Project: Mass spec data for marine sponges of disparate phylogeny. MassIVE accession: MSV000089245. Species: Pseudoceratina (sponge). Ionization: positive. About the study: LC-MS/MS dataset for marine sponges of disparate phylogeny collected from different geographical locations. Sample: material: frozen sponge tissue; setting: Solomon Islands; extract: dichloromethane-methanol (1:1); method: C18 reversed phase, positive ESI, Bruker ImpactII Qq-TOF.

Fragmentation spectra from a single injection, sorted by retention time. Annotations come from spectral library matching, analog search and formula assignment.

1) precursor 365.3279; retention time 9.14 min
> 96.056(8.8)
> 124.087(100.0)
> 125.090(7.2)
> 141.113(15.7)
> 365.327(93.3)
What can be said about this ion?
C21H41N4O+; most likely C21H40N4O as [M+H]+. No structure assigned.
Chance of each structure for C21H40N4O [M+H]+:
CCCCCCCCCCCCCCC(=O)NCCCc1cnc(N)[nH]1 (in silico) (17%)
not listed (83%)

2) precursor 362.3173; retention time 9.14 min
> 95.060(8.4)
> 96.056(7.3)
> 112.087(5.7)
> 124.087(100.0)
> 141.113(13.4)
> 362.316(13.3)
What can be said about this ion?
Fragments: 124.087 C6H10N3+, 95.060 C5H7N2+. Composition C22H40N3O+; not identified further.
Chance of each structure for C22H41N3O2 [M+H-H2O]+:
2-(hexadecylamino)-3-(1H-imidazol-5-yl)propanoic acid, CCCCCCCCCCCCCCCCNC(Cc1cnc[nH]1)C(=O)O (23%)
not listed (77%)

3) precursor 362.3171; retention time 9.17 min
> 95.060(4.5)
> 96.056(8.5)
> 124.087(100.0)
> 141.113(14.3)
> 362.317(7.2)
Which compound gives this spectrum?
Main product ions: 124.087 C6H10N3+, 96.056 C4H6N3+, 95.060 C5H7N2+. Composition C22H40N3O+; not identified further.
Chance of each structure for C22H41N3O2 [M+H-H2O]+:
2-(hexadecylamino)-3-(1H-imidazol-5-yl)propanoic acid, CCCCCCCCCCCCCCCCNC(Cc1cnc[nH]1)C(=O)O (23%)
not listed (77%)

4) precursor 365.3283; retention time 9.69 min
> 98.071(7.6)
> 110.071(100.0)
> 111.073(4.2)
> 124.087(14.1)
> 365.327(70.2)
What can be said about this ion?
Main product ions: 124.087 C6H10N3+, 110.071 C5H8N3+, 98.071 C4H8N3+. C21H41N4O+; most likely C21H40N4O as [M+H]+. No structure assigned. Class: Fatty Acyls.
Chance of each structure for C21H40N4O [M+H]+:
CCCCCCCCCCCCCCCC(=O)NCCc1cnc(N)[nH]1 (in silico) (7%)
CCCCCCCCCCCCCCCC(=O)NCc1cnn(C)c1N (in silico) (3%)
not listed (90%)

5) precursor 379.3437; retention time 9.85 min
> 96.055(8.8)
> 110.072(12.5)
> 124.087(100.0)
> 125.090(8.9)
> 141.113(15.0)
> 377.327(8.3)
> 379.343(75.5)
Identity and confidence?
Fragment formulas: 141.113 C6H13N4+, 124.087 C6H10N3+, 110.072 C5H8N3+. C22H43N4O+; most likely C22H42N4O as [M+H]+. No structure assigned. Class: Fatty Acyls.
Chance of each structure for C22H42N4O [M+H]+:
CCCCCCCCCCCCCCCC(=O)NCCCc1cnc(N)[nH]1 (in silico) (20%)
not listed (80%)

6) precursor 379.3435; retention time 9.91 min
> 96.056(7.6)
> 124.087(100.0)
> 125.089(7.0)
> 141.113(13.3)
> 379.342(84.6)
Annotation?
Assigned ions: 141.113 C6H13N4+, 124.087 C6H10N3+. C22H43N4O+; most likely C22H42N4O as [M+H]+. No structure assigned. Class: Fatty Acyls.
Chance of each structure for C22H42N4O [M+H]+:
CCCCCCCCCCCCCCCC(=O)NCCCc1cnc(N)[nH]1 (in silico) (20%)
not listed (80%)

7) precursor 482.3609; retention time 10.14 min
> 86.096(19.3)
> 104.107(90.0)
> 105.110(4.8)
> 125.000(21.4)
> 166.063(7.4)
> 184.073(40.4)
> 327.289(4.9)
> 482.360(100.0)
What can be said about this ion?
Peaks explained: 184.073 C5H15NO4P+, 125.000 C2H6O4P+, 104.107 C5H14NO+, 86.096 C5H12N+. LPC O-16:0, C24H52NO6P, [M+H]+ (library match). Class: ether lysophosphatidylcholine.

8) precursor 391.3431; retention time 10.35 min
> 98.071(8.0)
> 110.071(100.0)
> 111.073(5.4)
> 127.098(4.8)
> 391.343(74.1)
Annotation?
Fragment formulas: 127.098 C5H11N4+, 110.071 C5H8N3+, 98.071 C4H8N3+. C23H43N4O+; most likely C23H42N4O as [M+H]+. No structure assigned.
Chance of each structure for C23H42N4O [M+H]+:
CCCCCCCCC=CCCCCCCCC(=O)NCCc1cnc(N)[nH]1 (in silico) (18%)
not listed (82%)

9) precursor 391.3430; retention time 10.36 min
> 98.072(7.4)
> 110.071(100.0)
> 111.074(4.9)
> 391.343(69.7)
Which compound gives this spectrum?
Assigned ions: 110.071 C5H8N3+, 98.072 C4H8N3+. C23H43N4O+; most likely C23H42N4O as [M+H]+. No structure assigned.
Chance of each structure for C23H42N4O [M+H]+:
CCCCCCCCC=CCCCCCCCC(=O)NCCc1cnc(N)[nH]1 (in silico) (18%)
not listed (82%)

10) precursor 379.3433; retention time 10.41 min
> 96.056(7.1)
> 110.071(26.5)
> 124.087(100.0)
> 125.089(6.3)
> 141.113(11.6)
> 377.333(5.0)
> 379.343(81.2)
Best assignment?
Peaks explained: 141.113 C6H13N4+, 124.087 C6H10N3+, 110.071 C5H8N3+, 96.056 C4H6N3+. C22H43N4O+; most likely C22H42N4O as [M+H]+. No structure assigned. Class: Fatty Acyls.
Chance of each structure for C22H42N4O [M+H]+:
CCCCCCCCCCCCCCCC(=O)NCCCc1cnc(N)[nH]1 (in silico) (20%)
not listed (80%)

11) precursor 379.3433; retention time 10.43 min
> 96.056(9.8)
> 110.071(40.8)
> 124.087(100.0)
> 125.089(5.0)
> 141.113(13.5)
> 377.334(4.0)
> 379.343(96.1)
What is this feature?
C22H43N4O+; most likely C22H42N4O as [M+H]+. No structure assigned. Class: Fatty Acyls.
Chance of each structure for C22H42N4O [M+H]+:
CCCCCCCCCCCCCCCC(=O)NCCCc1cnc(N)[nH]1 (in silico) (20%)
not listed (80%)

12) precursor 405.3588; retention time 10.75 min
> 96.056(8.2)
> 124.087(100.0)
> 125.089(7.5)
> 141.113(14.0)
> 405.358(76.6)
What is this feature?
C24H45N4O+; most likely C24H44N4O as [M+H]+. No structure assigned.
Chance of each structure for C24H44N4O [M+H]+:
CCCCCCCCC=CCCCCCCCC(=O)NCCCc1cnc(N)[nH]1 (in silico) (20%)
not listed (80%)

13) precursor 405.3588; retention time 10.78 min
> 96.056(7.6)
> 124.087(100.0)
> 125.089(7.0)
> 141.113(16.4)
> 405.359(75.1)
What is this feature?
Fragment formulas: 141.113 C6H13N4+, 124.087 C6H10N3+. C24H45N4O+; most likely C24H44N4O as [M+H]+. No structure assigned.
Chance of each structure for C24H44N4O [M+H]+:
CCCCCCCCC=CCCCCCCCC(=O)NCCCc1cnc(N)[nH]1 (in silico) (20%)
not listed (80%)

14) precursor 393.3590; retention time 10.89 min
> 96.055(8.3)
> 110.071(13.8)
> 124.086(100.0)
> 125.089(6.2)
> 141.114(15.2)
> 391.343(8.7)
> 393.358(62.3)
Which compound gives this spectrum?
Fragment formulas: 141.114 C6H13N4+, 124.086 C6H10N3+, 110.071 C5H8N3+, 96.055 C4H6N3+. C23H45N4O+; most likely C23H44N4O as [M+H]+. No structure assigned.
Chance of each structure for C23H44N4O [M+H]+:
CCCCCCCCCCCCCCCCC(=O)NCCCc1cnc(N)[nH]1 (in silico) (22%)
not listed (78%)

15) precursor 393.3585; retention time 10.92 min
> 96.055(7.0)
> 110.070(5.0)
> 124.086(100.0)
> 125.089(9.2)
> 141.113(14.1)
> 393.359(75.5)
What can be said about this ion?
Assigned ions: 141.113 C6H13N4+, 124.086 C6H10N3+, 110.070 C5H8N3+, 96.055 C4H6N3+. C23H45N4O+; most likely C23H44N4O as [M+H]+. No structure assigned.
Chance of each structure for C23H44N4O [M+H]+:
CCCCCCCCCCCCCCCCC(=O)NCCCc1cnc(N)[nH]1 (in silico) (22%)
not listed (78%)

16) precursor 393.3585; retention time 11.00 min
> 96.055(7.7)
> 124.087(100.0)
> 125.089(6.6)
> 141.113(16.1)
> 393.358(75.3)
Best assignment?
Main product ions: 141.113 C6H13N4+, 124.087 C6H10N3+. C23H45N4O+; most likely C23H44N4O as [M+H]+. No structure assigned.
Chance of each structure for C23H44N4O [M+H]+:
CCCCCCCCCCCCCCCCC(=O)NCCCc1cnc(N)[nH]1 (in silico) (22%)
not listed (78%)

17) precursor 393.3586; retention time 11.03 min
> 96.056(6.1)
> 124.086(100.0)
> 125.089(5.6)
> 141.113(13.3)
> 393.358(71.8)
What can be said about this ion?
Fragment formulas: 141.113 C6H13N4+, 124.086 C6H10N3+. C23H45N4O+; most likely C23H44N4O as [M+H]+. No structure assigned.
Chance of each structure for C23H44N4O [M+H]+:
CCCCCCCCCCCCCCCCC(=O)NCCCc1cnc(N)[nH]1 (in silico) (22%)
not listed (78%)

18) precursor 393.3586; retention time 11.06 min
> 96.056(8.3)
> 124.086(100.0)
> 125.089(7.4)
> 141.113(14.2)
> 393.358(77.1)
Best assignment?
Assigned ions: 141.113 C6H13N4+, 124.086 C6H10N3+, 96.056 C4H6N3+. C23H45N4O+; most likely C23H44N4O as [M+H]+. No structure assigned.
Chance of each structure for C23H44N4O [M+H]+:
CCCCCCCCCCCCCCCCC(=O)NCCCc1cnc(N)[nH]1 (in silico) (22%)
not listed (78%)

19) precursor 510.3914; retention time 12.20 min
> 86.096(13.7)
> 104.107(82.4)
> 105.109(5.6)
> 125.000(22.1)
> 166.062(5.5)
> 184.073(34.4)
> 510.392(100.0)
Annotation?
Peaks explained: 184.073 C5H15NO4P+, 125.000 C2H6O4P+, 104.107 C5H14NO+, 86.096 C5H12N+. [M+H]+ of LPC O-18:0, C26H56NO6P; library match, given at the level the spectrum supports. The spectrum gives chain length, not branching or attachment site. Class: ether lysophosphatidylcholine.

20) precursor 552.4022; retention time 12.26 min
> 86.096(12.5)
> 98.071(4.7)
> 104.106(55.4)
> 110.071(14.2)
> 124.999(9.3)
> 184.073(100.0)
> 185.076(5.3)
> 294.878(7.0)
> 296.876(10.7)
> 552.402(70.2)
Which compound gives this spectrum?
Assigned ions: 184.073 C5H15NO4P+, 104.106 C5H14NO+. Level 3: LPC 20:0 | C28H58NO7P | [M+H]+.

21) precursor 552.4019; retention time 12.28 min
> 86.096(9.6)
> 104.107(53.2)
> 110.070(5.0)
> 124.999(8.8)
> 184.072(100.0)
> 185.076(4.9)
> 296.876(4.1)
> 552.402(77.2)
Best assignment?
Fragments: 184.072 C5H15NO4P+, 124.999 C2H6O4P+, 104.107 C5H14NO+, 86.096 C5H12N+. lysophosphatidylcholine; LPC 20:0; C28H58NO7P; [M+H]+. The spectrum gives chain length, not branching or attachment site.

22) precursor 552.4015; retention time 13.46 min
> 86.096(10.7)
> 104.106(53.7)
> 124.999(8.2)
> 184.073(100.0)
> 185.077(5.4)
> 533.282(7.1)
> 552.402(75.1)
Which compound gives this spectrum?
Main product ions: 184.073 C5H15NO4P+, 124.999 C2H6O4P+, 104.106 C5H14NO+, 86.096 C5H12N+. [M+H]+ of LPC 20:0, C28H58NO7P (rule-based lipid annotation).

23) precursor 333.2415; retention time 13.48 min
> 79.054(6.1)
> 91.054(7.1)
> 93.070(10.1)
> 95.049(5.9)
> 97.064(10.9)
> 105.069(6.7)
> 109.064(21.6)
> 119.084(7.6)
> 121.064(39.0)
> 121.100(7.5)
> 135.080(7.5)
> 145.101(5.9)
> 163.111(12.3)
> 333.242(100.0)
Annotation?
Fragment formulas: 163.111 C11H15O+, 121.064 C8H9O+, 109.064 C7H9O+. Composition C21H33O3+; not identified further.

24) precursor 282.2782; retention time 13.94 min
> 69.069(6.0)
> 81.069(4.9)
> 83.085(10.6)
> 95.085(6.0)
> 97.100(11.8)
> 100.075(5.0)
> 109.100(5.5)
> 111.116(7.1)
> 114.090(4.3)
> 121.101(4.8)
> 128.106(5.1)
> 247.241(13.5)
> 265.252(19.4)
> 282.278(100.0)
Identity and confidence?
Fragment formulas: 265.252 C18H33O+, 247.241 C18H31+, 97.100 C7H13+. Tentative: FA 18:1 amide (C18H35NO, [M+H]+). Double-bond position and branching are not determined.

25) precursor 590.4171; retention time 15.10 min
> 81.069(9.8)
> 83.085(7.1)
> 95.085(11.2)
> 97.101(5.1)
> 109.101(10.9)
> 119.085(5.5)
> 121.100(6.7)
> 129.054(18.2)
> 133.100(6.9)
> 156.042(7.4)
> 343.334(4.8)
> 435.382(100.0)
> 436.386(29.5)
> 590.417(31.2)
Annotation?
Fragment formulas: 435.382 C28H51O3+, 156.042 C3H11NO4P+, 129.054 C6H9O3+, 109.101 C8H13+, 95.085 C7H11+, 81.069 C6H9+. Composition C31H61NO7P+; not identified further. Class: Glycerophospholipids.

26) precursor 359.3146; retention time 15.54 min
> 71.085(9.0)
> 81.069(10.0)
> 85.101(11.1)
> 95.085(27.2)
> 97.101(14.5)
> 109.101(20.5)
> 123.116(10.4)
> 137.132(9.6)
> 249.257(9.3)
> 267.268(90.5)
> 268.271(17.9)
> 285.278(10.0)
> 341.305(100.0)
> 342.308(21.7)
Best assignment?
The precursor loses H2O (water) to 341.305. C21H42O4, [M+H]+: MG 18:0 or an isomer (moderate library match). (monoacylglycerol)

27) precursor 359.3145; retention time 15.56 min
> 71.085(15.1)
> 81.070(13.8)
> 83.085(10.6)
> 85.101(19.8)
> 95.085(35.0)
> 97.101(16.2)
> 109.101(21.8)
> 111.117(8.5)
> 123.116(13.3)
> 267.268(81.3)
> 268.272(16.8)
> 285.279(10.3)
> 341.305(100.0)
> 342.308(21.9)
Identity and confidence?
Neutral losses: H2O (water) to 341.305. C21H42O4, [M+H]+: MG 18:0 or an isomer (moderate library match). The spectrum gives chain length, not branching or attachment site. (monoacylglycerol)

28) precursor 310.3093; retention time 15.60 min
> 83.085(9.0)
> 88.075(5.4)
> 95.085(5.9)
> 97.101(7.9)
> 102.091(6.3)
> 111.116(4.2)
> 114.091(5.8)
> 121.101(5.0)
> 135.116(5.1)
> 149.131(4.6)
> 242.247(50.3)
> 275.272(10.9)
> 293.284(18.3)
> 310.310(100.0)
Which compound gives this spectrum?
Assigned ions: 293.284 C20H37O+, 275.272 C20H35+, 242.247 C15H32NO+. C20H40NO+; most likely C20H39NO as [M+H]+. No structure assigned.

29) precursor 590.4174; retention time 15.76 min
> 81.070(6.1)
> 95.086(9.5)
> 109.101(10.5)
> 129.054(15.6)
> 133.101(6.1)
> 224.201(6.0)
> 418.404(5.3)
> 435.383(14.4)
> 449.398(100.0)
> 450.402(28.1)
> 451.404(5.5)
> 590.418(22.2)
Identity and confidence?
Peaks explained: 449.398 C29H53O3+, 435.383 C28H51O3+, 129.054 C6H9O3+, 109.101 C8H13+. Composition C31H61NO7P+; not identified further. Class: Glycerophospholipids.

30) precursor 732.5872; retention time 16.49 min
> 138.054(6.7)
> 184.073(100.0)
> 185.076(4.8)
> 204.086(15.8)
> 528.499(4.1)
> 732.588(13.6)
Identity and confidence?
Main product ions: 528.499 C32H66NO4+, 184.073 C5H15NO4P+, 138.054 C7H8NO2+. [M+H]+ of PC O-33:1, C41H82NO7P (rule-based lipid annotation). Only the total of carbons and double bonds is known.

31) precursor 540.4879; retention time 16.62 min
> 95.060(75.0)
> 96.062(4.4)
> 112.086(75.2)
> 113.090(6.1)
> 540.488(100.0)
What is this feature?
Peaks explained: 112.086 C5H10N3+, 95.060 C5H7N2+. Composition C35H62N3O+; not identified further. Class: Fatty Acyls.

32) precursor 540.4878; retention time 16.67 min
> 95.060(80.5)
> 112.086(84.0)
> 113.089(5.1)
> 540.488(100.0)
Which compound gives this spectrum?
Peaks explained: 112.086 C5H10N3+, 95.060 C5H7N2+. Composition C35H62N3O+; not identified further. Class: Fatty Acyls.

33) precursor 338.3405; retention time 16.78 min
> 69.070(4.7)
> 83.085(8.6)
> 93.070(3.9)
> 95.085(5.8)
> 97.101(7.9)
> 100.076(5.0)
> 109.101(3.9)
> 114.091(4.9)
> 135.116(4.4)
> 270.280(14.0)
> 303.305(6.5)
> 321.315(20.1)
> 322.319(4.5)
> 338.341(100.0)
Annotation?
Assigned ions: 321.315 C22H41O+, 303.305 C22H39+, 270.280 C17H36NO+, 97.101 C7H13+, 95.085 C7H11+, 83.085 C6H11+. Composition C22H44NO+; not identified further.
